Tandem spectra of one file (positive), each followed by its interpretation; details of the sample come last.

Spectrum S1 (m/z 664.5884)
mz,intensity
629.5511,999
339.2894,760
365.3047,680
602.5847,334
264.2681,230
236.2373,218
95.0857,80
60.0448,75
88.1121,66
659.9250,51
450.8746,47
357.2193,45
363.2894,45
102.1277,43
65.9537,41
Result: The ion is C41H78NO5+. Likely class: Glycerolipids. RT = 638 s Collision energy 22.5.
Assigned peaks: 629.5511: C41H73O4+ loss of H2O + NH3; 602.5847: C40H76NO2+ loss of CH2O3; 365.3047: C23H41O3+; 363.2894: C23H39O3+; 339.2894: C21H39O3+; 264.2681: C18H34N+; 236.2373: C16H30N+; 95.0857: C7H11+

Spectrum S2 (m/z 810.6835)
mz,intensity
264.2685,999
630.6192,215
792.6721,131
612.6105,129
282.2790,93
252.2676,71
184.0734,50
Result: Level 3: HexCer 18:1;O2/24:1 | C48H91NO8 | [M+H]+. RT = 638 s Collision energy 22.5.
Assigned peaks: 792.6721: C48H90NO7+ loss of H2O; 630.6192: C42H80NO2+; 612.6105: C42H78NO+; 282.2790: C18H36NO+; 264.2685: C18H34N+; 252.2676: C17H34N+

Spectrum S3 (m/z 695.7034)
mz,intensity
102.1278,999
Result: Formula C44H90N2O3 ([M+H]+), rings plus double bonds: 1. No structure assigned. RT = 639 s Collision energy 22.5.
Assigned peaks: 102.1278: C6H16N+

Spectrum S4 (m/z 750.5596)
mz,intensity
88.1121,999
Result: Unassigned. RT = 639 s Collision energy 22.5.

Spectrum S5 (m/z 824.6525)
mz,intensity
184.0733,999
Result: [M+H]+ of PC O-40:4, C48H90NO7P (rule-based lipid annotation). RT = 639 s Collision energy 22.5.
Assigned peaks: 184.0733: C5H15NO4P+

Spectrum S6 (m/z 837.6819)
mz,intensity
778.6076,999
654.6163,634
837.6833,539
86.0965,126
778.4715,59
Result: C47H95N2NaO6P+; most likely C47H95N2O6P as [M+Na]+. No structure assigned. Likely class: Sphingolipids. RT = 640 s Collision energy 22.5.
Assigned peaks: 837.6833: precursor; 778.6076: C44H86NNaO6P+ loss of C3H9N; 86.0965: C5H12N+

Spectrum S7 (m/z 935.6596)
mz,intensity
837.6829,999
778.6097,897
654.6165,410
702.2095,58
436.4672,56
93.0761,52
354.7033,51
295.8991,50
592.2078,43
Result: No confident match or formula. RT = 640 s Collision energy 22.5.

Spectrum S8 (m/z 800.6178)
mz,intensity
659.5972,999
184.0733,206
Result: The ion is C45H87NO8P+. Likely class: Glycerophospholipids. RT = 641 s Collision energy 22.5.
Assigned peaks: 659.5972: C43H79O4+; 184.0733: C5H15NO4P+

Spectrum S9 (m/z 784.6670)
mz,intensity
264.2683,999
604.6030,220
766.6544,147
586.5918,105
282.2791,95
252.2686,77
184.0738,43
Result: Level 3: HexCer 18:1;O2/22:0 | C46H89NO8 | [M+H]+. RT = 641 s Collision energy 22.5.
Assigned peaks: 766.6544: C46H88NO7+ loss of H2O; 604.6030: C40H78NO2+; 586.5918: C40H76NO+; 282.2791: C18H36NO+; 264.2683: C18H34N+; 252.2686: C17H34N+

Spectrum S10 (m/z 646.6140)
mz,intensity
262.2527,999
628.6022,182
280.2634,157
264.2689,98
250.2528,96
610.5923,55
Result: C42H80NO3+; most likely C42H79NO3 as [M+H]+. No structure assigned. Likely class: Fatty Acyls. RT = 642 s Collision energy 22.5.
Assigned peaks: 628.6022: C42H78NO2+ loss of H2O; 610.5923: C42H76NO+ loss of 2 H2O; 280.2634: C18H34NO+; 264.2689: C18H34N+; 262.2527: C18H32N+; 250.2528: C17H32N+

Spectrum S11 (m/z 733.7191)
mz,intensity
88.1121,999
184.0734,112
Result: No annotation. RT = 642 s Collision energy 22.5.

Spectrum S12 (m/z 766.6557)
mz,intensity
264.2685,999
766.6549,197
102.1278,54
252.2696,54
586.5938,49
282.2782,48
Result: C46H88NO7+; most likely C46H89NO8 as [M+H-H2O]+. No structure assigned. RT = 642 s Collision energy 22.5.
Assigned peaks: 766.6549: precursor; 586.5938: C40H76NO+; 282.2782: C18H36NO+; 264.2685: C18H34N+; 252.2696: C17H34N+; 102.1278: C6H16N+

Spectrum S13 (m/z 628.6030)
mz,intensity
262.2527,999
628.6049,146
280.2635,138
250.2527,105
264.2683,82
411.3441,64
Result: The ion is C42H78NO2+. RT = 642 s Collision energy 22.5.
Assigned peaks: 628.6049: precursor; 280.2635: C18H34NO+; 264.2683: C18H34N+; 262.2527: C18H32N+; 250.2527: C17H32N+

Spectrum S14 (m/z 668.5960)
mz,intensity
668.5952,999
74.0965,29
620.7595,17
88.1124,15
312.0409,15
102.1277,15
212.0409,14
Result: Lipid Cer 42:3;O2 (C42H79NO3, [M+Na]+); chains and positions are not fixed. This ion alone may not settle the call. RT = 643 s Collision energy 22.5.
Assigned peaks: 668.5952: precursor; 102.1277: C6H16N+; 88.1124: C5H14N+; 74.0965: C4H12N+

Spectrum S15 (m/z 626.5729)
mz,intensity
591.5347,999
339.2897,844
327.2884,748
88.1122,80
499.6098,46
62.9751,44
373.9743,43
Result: DG 17:0_18:1, C38H72O5, [M+NH4]+; diacylglycerol by its class-specific fragments. RT = 643 s Collision energy 22.5.
Assigned peaks: 591.5347: C38H71O4+ loss of H2O + NH3; 339.2897: C21H39O3+; 327.2884: C20H39O3+; 88.1122: C5H14N+

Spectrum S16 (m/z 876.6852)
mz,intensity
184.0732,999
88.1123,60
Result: Lipid: PC O-44:6 (C52H94NO7P, [M+H]+). RT = 645 s Collision energy 22.5.
Assigned peaks: 184.0732: C5H15NO4P+; 88.1123: C5H14N+

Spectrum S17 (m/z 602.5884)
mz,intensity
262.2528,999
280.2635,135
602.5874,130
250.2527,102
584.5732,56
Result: The ion is C40H76NO2+. Likely class: Fatty Acyls. RT = 646 s Collision energy 22.5.
Assigned peaks: 602.5874: precursor; 584.5732: C40H74NO+ loss of H2O; 280.2635: C18H34NO+; 262.2528: C18H32N+; 250.2527: C17H32N+

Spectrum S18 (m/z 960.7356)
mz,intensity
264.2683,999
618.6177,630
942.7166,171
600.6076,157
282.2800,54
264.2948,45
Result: C53H102NO13+; most likely C53H101NO13 as [M+H]+. No structure assigned. Likely class: Sphingolipids. RT = 646 s Collision energy 22.5.
Assigned peaks: 618.6177: C41H80NO2+; 600.6076: C41H78NO+; 282.2800: C18H36NO+; 264.2683: C18H34N+

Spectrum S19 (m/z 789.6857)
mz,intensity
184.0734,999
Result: C45H94N2O6P+; most likely C45H93N2O6P as [M+H]+. No structure assigned. Likely class: Sphingolipids. RT = 647 s Collision energy 22.5.
Assigned peaks: 184.0734: C5H15NO4P+

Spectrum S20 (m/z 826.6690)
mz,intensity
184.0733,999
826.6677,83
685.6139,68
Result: [M+H]+ of PC O-40:3, C48H92NO7P (rule-based lipid annotation). RT = 647 s Collision energy 22.5.
Assigned peaks: 826.6677: precursor; 685.6139: C45H81O4+; 184.0733: C5H15NO4P+

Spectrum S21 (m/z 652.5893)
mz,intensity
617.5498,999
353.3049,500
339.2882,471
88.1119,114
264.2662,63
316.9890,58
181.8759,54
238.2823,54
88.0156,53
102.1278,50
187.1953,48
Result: The ion is C40H78NO5+. Likely class: Glycerolipids. RT = 654 s Collision energy 22.5.
Assigned peaks: 617.5498: C40H73O4+ loss of H2O + NH3; 353.3049: C22H41O3+; 339.2882: C21H39O3+

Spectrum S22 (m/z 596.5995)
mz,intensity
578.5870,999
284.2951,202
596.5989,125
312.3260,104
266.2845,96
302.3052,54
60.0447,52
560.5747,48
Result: Lipid Cer 38:0;O2 (C38H77NO3, [M+H]+), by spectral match. Class: ceramide. RT = 655 s Collision energy 22.5.
Assigned peaks: 596.5989: precursor; 578.5870: C38H76NO2+ loss of H2O; 560.5747: C38H74NO+ loss of 2 H2O; 312.3260: C20H42NO+; 302.3052: C18H40NO2+; 284.2951: C18H38NO+; 266.2845: C18H36N+

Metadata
Species: Homo sapiens
MS platform: Thermo Q Exactive Orbitrap
Method: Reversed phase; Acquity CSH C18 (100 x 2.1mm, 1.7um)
Strain: HepG2
Time: 24 h
Material: HepG2 cells
Treatment: untreated control
This injection: variable: Control
Data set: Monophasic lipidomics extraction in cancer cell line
